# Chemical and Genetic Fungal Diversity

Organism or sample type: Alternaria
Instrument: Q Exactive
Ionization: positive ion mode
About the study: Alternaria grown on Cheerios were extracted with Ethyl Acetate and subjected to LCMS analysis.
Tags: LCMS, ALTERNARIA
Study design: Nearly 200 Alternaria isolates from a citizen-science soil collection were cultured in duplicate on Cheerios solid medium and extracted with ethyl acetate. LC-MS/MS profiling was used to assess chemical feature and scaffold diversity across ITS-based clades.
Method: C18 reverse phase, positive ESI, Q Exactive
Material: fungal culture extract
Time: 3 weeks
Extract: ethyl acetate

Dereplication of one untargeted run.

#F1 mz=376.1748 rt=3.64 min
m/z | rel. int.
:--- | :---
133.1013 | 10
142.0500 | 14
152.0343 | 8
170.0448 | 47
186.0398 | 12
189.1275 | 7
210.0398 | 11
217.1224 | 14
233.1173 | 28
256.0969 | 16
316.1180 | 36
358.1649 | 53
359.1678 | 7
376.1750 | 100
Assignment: The ion is C20H26NO6+. Confidence 0.99.

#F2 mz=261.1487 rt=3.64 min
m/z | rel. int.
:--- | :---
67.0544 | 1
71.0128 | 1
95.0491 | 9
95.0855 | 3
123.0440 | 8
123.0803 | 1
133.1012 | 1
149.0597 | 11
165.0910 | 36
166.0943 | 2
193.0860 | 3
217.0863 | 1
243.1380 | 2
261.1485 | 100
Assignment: The ion is C16H21O3+. Possibly formed in the source. Confidence 0.99.

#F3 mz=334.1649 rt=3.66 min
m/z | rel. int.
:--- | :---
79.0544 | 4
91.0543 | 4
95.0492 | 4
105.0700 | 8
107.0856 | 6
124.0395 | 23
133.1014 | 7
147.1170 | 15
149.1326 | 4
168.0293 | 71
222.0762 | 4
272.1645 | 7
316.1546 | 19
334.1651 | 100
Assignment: The ion is C18H24NO5+. Confidence 0.91.

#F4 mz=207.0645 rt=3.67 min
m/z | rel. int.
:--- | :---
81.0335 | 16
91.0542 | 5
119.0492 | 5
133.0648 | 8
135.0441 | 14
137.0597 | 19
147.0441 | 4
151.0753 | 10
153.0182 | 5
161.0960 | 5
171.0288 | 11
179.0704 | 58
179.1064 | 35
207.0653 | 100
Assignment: The ion is C11H11O4+. Confidence 0.92.

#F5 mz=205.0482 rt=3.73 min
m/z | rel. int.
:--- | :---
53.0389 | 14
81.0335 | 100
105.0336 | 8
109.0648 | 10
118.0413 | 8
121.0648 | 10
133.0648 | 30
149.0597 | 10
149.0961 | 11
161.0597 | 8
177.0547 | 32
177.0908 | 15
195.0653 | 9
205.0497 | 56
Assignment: The ion is C11H9O4+. Confidence 0.92.

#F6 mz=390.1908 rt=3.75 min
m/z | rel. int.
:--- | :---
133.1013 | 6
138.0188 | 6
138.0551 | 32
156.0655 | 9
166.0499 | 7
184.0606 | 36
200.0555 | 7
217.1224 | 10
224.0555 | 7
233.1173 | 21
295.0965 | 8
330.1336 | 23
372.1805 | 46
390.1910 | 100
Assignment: Ion C21H28NO6+, likely [M+H]+ of C21H27NO6; structure open. Confidence 0.96.

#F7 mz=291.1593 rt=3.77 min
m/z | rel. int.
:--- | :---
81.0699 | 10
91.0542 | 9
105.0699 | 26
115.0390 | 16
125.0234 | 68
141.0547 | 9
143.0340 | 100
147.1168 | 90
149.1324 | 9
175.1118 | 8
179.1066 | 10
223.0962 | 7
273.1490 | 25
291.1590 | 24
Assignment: The ion is C17H23O4+. Confidence 0.99.

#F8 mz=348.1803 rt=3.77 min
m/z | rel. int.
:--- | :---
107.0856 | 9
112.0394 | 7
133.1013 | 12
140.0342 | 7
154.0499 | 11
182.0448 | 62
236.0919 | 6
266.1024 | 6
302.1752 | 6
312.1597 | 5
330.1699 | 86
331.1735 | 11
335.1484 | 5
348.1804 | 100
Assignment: The ion is C19H26NO5+. Confidence 1.00.

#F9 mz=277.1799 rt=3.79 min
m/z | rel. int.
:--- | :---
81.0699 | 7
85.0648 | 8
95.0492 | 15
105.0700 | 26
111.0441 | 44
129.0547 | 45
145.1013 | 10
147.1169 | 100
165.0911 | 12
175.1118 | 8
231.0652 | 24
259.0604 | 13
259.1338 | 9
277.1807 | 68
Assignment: The ion is C17H25O3+. Confidence 0.99.

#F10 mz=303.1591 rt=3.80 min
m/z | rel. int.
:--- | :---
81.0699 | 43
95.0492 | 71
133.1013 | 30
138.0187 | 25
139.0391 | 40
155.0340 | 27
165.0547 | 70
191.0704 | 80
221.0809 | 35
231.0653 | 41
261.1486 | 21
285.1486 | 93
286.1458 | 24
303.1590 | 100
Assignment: The ion is C18H23O4+. Confidence 1.00.

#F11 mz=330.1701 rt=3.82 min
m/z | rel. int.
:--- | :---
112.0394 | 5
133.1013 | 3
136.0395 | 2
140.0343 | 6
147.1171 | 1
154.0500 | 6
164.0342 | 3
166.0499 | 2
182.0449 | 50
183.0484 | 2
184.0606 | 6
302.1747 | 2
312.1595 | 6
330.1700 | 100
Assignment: The ion is C19H24NO4+. Confidence 1.00.

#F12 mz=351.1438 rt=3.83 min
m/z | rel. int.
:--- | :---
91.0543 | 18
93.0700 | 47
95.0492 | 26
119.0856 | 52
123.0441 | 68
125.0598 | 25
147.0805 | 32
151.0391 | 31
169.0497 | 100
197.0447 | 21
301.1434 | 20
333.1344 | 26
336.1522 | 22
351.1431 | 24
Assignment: Ion C18H23O7+, likely [M+H]+ of C18H22O7; structure open. Confidence 0.84.

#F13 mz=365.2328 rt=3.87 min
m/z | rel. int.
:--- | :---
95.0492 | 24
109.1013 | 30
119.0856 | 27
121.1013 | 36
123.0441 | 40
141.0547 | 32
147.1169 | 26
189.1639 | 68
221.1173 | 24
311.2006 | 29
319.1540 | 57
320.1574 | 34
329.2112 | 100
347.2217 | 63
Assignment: The ion is C21H33O5+. Confidence 1.00.

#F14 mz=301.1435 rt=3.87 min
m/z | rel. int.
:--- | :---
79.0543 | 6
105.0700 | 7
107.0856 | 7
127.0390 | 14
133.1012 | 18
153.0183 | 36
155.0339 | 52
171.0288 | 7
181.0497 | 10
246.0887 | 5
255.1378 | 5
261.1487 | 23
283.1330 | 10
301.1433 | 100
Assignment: The ion is C18H21O4+. Confidence 1.00. Possibly an in-source product of F12.

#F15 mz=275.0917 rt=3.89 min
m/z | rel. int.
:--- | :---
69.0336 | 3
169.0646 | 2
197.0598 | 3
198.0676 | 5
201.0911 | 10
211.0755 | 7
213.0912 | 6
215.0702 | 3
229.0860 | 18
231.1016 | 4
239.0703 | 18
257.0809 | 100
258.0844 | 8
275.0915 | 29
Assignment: The ion is C15H15O5+. Confidence 1.00.

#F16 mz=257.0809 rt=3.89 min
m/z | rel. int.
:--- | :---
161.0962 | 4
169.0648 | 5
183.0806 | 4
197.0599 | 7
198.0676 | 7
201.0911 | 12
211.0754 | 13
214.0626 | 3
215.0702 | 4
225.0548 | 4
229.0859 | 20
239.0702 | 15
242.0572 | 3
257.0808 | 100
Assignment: Level 3: related to the [M+H-H2O]+ ion of Altenuene, COc1cc(O)c2c(c1)C1=CC(O)C(O)CC1(C)OC2=O, with -H2O (-18.0106 Da). (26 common, 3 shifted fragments) That gives C15H13O4+. Treat the relationship as a lead only. May be an in-source fragment of F15.

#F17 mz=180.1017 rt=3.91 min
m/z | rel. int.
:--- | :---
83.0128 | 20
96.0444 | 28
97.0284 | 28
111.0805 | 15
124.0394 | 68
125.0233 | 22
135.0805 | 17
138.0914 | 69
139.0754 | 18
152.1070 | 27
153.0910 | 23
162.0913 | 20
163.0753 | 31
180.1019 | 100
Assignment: Best ion formula, uncertain: C10H14NO2+. Confidence 0.87.

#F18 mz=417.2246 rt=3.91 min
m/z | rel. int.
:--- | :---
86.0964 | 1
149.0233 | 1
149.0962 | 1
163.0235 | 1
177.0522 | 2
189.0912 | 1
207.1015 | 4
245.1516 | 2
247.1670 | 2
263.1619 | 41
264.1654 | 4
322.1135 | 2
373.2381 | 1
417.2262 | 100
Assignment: Ion C22H34NaO6+, likely [M+Na]+ of C22H34O6; structure open. Class: Prenol lipids. Confidence 0.93.
Structure candidates for C22H34O6 [M+Na]+, most likely first: Guignardone W, COC1CC(O)C2=C(CC3C(C(C)=CCC(O)C(C)(C)O)CCC3(C)O2)C1=O: 0.15; something else: 0.85

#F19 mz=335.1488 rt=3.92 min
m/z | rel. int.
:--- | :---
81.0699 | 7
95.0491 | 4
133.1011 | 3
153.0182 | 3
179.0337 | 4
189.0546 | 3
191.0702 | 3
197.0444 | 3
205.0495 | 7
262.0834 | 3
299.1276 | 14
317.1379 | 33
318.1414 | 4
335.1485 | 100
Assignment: Best ion formula, uncertain: C18H23O6+. Confidence 0.77.

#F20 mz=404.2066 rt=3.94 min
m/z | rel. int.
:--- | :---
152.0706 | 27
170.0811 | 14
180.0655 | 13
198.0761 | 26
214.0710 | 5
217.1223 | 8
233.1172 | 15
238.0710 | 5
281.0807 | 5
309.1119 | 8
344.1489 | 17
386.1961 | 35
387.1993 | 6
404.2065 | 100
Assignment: Ion C22H30NO6+, likely [M+H]+ of C22H29NO6; structure open. Confidence 0.95.

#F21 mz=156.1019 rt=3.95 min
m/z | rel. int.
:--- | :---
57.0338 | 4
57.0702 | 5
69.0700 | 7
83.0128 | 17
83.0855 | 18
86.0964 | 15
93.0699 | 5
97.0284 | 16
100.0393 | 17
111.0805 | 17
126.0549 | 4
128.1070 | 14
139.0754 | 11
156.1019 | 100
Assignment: The ion is C8H14NO2+. Confidence 0.99.

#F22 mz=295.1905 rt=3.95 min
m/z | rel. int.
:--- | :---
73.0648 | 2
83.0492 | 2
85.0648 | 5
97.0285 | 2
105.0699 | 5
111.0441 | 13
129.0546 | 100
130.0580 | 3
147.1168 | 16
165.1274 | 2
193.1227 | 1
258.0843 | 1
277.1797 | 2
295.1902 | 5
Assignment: Ion C17H27O4+, likely [M+H]+ of C17H26O4; structure open. Confidence 0.85.

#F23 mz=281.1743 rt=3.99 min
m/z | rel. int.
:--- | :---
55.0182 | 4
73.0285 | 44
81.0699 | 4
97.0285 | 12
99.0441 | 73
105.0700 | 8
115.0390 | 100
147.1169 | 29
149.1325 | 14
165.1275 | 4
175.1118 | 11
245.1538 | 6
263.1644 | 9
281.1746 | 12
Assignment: Ion C16H25O4+, likely [M+H]+ of C16H24O4; structure open. Confidence 0.90.

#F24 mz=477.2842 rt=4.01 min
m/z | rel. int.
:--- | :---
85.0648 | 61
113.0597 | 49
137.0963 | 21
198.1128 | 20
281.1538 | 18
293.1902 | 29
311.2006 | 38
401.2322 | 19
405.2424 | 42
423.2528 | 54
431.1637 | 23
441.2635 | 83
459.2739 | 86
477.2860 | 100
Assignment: The ion is C27H41O7+. Confidence 1.00.

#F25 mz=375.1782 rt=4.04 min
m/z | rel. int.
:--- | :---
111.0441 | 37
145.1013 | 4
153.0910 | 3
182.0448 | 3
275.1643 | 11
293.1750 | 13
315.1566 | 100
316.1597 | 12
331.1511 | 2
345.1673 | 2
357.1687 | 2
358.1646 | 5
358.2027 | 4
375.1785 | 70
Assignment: Ion C19H28NaO6+, likely [M+Na]+ of C19H28O6; structure open. Confidence 0.96.
Structure candidates for C19H28O6 [M+Na]+, most likely first: CC(=O)OCC12OC3C=C(C)C(O)CC3(C)C1(C)CCC2OC(C)=O: 0.08; C=CC(C)C(=O)C=C(CCC(=C)COC(C)=O)C(C)(O)COC(C)=O: 0.03; something else: 0.89

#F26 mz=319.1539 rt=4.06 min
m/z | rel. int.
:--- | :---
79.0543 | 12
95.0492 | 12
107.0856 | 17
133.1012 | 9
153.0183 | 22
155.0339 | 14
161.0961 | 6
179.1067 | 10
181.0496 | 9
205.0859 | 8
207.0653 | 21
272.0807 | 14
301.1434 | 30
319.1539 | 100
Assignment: The ion is C18H23O5+. Confidence 1.00.

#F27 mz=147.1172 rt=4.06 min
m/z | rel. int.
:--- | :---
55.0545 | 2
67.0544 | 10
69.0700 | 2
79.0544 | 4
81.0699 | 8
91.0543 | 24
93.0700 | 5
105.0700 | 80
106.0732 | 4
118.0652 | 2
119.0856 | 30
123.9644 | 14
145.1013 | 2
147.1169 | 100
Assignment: The ion is C11H15+. Confidence 1.00.

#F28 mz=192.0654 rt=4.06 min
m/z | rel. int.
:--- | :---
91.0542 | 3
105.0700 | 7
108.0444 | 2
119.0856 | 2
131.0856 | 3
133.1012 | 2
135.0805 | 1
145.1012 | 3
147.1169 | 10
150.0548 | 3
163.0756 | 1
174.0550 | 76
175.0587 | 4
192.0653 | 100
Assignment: The ion is C10H10NO3+. Confidence 1.00.

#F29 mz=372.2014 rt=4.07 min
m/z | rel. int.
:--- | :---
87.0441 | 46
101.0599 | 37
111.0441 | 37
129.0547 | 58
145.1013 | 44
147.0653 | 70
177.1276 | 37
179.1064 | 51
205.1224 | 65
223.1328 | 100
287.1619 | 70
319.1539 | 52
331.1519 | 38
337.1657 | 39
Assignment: The ion is C18H30NO7+. Confidence 0.98.

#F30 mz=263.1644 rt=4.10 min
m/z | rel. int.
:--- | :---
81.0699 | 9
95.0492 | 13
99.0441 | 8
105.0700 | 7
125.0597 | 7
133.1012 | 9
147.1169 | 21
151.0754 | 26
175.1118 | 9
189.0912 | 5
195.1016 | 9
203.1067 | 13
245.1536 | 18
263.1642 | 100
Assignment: The ion is C16H23O3+. Confidence 0.99.

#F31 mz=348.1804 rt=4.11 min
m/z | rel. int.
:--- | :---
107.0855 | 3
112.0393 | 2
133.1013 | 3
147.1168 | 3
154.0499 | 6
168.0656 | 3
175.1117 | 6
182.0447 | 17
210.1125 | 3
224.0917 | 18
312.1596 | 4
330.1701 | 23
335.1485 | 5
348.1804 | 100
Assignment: Ion C19H26NO5+, likely [M+H]+ of C19H25NO5; structure open. Confidence 0.96.

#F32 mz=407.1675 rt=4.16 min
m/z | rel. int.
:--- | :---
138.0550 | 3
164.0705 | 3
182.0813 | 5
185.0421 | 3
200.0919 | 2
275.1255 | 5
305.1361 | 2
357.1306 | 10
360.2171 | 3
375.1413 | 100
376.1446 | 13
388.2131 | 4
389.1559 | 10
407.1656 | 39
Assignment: Ion C19H28NaO8+, likely [M+Na]+ of C19H28O8; structure open. Confidence 0.97.

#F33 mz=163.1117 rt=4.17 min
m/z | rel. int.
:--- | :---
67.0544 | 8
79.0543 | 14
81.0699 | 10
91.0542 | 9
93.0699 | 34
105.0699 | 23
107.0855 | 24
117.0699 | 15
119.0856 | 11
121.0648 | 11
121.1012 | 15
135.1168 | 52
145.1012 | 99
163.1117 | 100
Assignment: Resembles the [M+H-H2O]+ spectrum of 3-(2-methylpropyl)-3a,4,5,6-tetrahydro-2-benzofuran-1(3h)-one (CC(C)CC1OC(=O)C2=CCCCC21, m/z 177.1274); the precursor differs by -CH2. (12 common, 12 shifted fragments) Ion formula C11H15O+. The formula is firmer than the structure.
